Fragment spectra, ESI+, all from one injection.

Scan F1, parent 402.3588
284.2659, 17 / 283.2636, 100 <C18H35O2+> / 157.0170, 5 / 115.9615, 14
Annotation: Composition C23H48NO4+; not identified further. (p = 0.95). Elutes at 7.1 min.

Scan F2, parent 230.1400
230.1403, 100 <C12H16N5+ precursor> / 189.1133, 13 <C10H13N4+ loss of C2H3N> / 172.0869, 7 <C10H10N3+ loss of C2H6N2> / 149.0824, 31 <C7H9N4+ loss of C5H7N> / 148.0867, 40 <C8H10N3+ loss of C4H6N2> / 125.0891, 5 / 124.0865, 71 <C6H10N3+> / 118.9676, 14 / 107.0605, 43 <C6H7N2+> / 66.0353, 5
Annotation: Composition C12H16N5+; not identified further. Class: Diazines. (p = 1.00). Elutes at 12.2 min.

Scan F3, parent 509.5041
507.3154, 15 / 310.3118, 22 <C20H40NO+> / 299.3045, 22 <C18H39N2O+> / 283.2819, 16 / 282.2791, 92 <C18H36NO+> / 281.2977, 18 / 271.2755, 24 <C16H35N2O+> / 255.2513, 18 / 254.2470, 100 <C16H32NO+> / 226.2186, 24
Annotation: C32H65N2O2+; most likely C32H64N2O2 as [M+H]+. No structure assigned. Class: Fatty Acyls. (p = 0.94). Elutes at 10.9 min.
Chance of each structure for C32H64N2O2 [M+H]+: N-[2-(tetradecanoylamino)ethyl]hexadecanamide, CCCCCCCCCCCCCCCC(=O)NCCNC(=O)CCCCCCCCCCCCC, p=50%; something else, p=50%

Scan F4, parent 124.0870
124.0869, 100 <C6H10N3+ precursor> / 122.0960, 13 / 121.0883, 15 / 108.0549, 7 <C5H6N3+ loss of CH4> / 107.0616, 16 / 106.0666, 7 / 95.0564, 4 / 83.0610, 61 <C4H7N2+ loss of C2H3N> / 79.0550, 8 / 62.9318, 5
Annotation: Composition C6H10N3+; not identified further. Class: Diazines. Possibly formed in the source. (p = 1.00). Elutes at 12.2 min.

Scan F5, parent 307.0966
307.0965, 23 <C19H15O4+ precursor> / 214.0564, 8 / 213.0547, 89 <C13H9O3+ loss of C6H6O> / 185.0590, 4 / 158.0674, 3 / 157.0652, 17 <C11H9O+> / 128.0605, 3 / 122.0319, 10 / 121.0284, 100 <C7H5O2+> / 111.0479, 2
Annotation: C19H15O4+; most likely C19H14O4 as [M+H]+. No structure assigned. Class: Benzene and substituted derivatives. (p = 0.97). Elutes at 5.4 min.
Chance of each structure for C19H14O4 [M+H]+: O=C(c1ccc(O)cc1)c1ccc(O)cc1-c1ccc(O)cc1, p=11%; [4-(4-hydroxyphenoxy)phenyl]-(4-hydroxyphenyl)methanone, O=C(c1ccc(O)cc1)c1ccc(Oc2ccc(O)cc2)cc1, p=4%; O=C(c1ccc(O)cc1)c1ccc(O)c(-c2ccc(O)cc2)c1, p=3%; something else, p=82%

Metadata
Acquired on: maXis
Run details: run type: blank; method: C18 positive ESI maXis
Project: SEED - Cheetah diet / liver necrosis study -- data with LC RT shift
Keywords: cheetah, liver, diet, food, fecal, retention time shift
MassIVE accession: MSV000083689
